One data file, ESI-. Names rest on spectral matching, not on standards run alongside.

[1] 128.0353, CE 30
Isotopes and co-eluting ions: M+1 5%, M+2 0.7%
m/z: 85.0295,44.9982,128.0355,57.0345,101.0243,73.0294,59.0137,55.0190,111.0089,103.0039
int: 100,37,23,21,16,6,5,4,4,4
annotation: C4H5O2- loss of HNCO,CHO2- loss of C4H5NO,C5H6NO3- (precursor),C3H5O- loss of C2HNO2,C4H5O3- loss of HCN,C3H5O2- loss of C2HNO,C2H3O2- loss of C3H3NO,C3H3O- loss of C2H3NO2,C5H3O3- loss of NH3,-
The ion is C5H6NO3-. Estimated probability 1.00. Elutes at 0.9 min.

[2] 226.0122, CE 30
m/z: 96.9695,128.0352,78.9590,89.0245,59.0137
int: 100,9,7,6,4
annotation: H2O4P- loss of C5H7NO3,C5H6NO3- loss of H3PO4,O3P- loss of C5H9NO4,C3H5O3- loss of C2H4NO4P,C2H3O2- loss of C3H6NO5P
C5H9NO7P-; most likely C5H10NO7P as [M-H]-. No structure assigned. Class: Carboxylic acids and derivatives. Estimated probability 0.97. Elutes at 0.9 min.
Chance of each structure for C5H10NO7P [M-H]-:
  gamma-Glutamyl phosphate, NC(CCC(=O)OP(=O)(O)O)C(=O)O, p=29%
  none of these, p=71%

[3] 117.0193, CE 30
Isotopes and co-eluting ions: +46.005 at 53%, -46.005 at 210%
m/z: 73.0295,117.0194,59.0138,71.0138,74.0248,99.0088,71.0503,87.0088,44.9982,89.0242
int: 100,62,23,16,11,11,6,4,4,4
annotation: C3H5O2- loss of CO2,C4H5O4- (precursor),C2H3O2- loss of C2H2O2,C3H3O2- loss of CH2O2,-,C4H3O3- loss of H2O,-,C3H3O3- loss of CH2O,-,-
The ion is C4H5O4-. Estimated probability 1.00. Elutes at 0.9 min.

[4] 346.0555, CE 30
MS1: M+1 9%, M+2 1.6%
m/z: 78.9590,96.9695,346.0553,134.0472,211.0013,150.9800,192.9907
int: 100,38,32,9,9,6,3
annotation: O3P-,H2O4P-,C10H13N5O7P- (precursor),C5H4N5-,C5H8O7P- loss of C5H5N5,C3H4O5P- loss of C7H9N5O2,C5H6O6P- loss of C5H7N5O
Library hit: adenosine 5'-monophosphate; C10H14N5O7P; [M-H]-; Nc1ncnc2c1ncn2C1OC(COP(=O)(O)O)C(O)C1O. The isomer 3'-AMP (Nc1ncnc2c1ncn2C1OC(CO)C(OP(=O)(O)O)C1O) fits about as well. Elutes at 0.9 min.

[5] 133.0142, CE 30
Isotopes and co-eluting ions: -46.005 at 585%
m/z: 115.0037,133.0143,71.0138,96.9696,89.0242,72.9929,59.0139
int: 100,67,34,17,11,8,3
annotation: C4H3O4- loss of H2O,C4H5O5- (precursor),C3H3O2- loss of CH2O3,-,C3H5O3- loss of CO2,C2HO3- loss of C2H4O2,-
[M-H]- of Malic acid (C4H6O5); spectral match. O=C(O)CC(O)C(=O)O. Elutes at 0.9 min.

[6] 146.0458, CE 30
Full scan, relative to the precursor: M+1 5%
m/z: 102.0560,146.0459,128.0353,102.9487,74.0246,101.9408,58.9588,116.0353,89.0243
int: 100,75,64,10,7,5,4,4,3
annotation: C4H8NO2- loss of CO2,C5H8NO4- (precursor),C5H6NO3- loss of H2O,-,C2H4NO2- glycinate,-,-,-,-
C5H9NO4, seen as [M-H]-. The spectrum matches glutamic acid, NC(CCC(=O)O)C(=O)O (MSI level 2). Stereochemistry is not determined. Elutes at 0.9 min.

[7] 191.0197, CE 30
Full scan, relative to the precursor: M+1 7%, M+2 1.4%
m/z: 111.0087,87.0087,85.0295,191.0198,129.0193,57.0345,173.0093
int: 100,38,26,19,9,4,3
annotation: C5H3O3- loss of CH4O4,C3H3O3- loss of C3H4O4,C4H5O2- loss of C2H2O5,C6H7O7- (precursor),C5H5O4- loss of CH2O3,C3H5O- loss of C3H2O6,C6H5O6- loss of H2O
[M-H]-, C6H8O7, O=C(O)CC(O)(CC(=O)O)C(=O)O, Citric acid [level 2] No standard was run, so an isomer is possible. (Organic acids and derivatives / Carboxylic acids and derivatives). Elutes at 0.9 min.

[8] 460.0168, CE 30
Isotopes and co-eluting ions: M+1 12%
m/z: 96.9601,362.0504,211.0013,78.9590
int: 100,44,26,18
No confident match or formula. Elutes at 0.9 min.

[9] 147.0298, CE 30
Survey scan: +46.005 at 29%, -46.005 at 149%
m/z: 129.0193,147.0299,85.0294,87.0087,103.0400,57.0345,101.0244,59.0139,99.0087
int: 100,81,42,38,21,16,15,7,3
annotation: C5H5O4- loss of H2O,C5H7O5- (precursor),C4H5O2- loss of CH2O3,C3H3O3- loss of C2H4O2,C4H7O3- loss of CO2,C3H5O- loss of C2H2O4,C4H5O3- loss of CH2O2,C2H3O2- loss of C3H4O3,-
The ion is C5H7O5-. Class: Fatty Acyls. Estimated probability 1.00. Elutes at 1.0 min.

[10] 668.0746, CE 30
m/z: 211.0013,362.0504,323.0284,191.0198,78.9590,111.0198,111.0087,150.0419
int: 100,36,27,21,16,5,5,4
Unknown. Elutes at 1.0 min.

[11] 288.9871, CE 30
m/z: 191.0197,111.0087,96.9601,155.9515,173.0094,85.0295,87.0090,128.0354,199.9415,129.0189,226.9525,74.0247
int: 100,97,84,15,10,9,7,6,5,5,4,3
annotation: C6H7O7- loss of H2O4S,C5H3O3- loss of CH6O8S,HO4S- loss of C6H8O7,-,-,C4H5O2-,C3H3O3-,-,-,C5H5O4- loss of CH4O7S,-,-
The ion is C6H9O11S-. Estimated probability 0.98. Elutes at 1.0 min.

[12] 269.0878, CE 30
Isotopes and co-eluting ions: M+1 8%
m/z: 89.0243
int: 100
annotation: C3H5O3- loss of C6H12O6
The ion is C9H17O9-. Estimated probability 0.99. Elutes at 1.0 min.

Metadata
Organism: Lacticaseibacillus casei
Acquired on: Thermo Orbitrap Exploris 120
Preparation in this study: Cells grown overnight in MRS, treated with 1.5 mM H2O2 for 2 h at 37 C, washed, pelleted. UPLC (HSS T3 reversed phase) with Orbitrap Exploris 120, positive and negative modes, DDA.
Sample metadata: material: bacterial cells; treatment: hydrogen peroxide oxidative stress; dose: 1.5 mM; genotype: wild type; medium: MRS; time: 2 hours; method: negative ion mode, reversed phase
Title: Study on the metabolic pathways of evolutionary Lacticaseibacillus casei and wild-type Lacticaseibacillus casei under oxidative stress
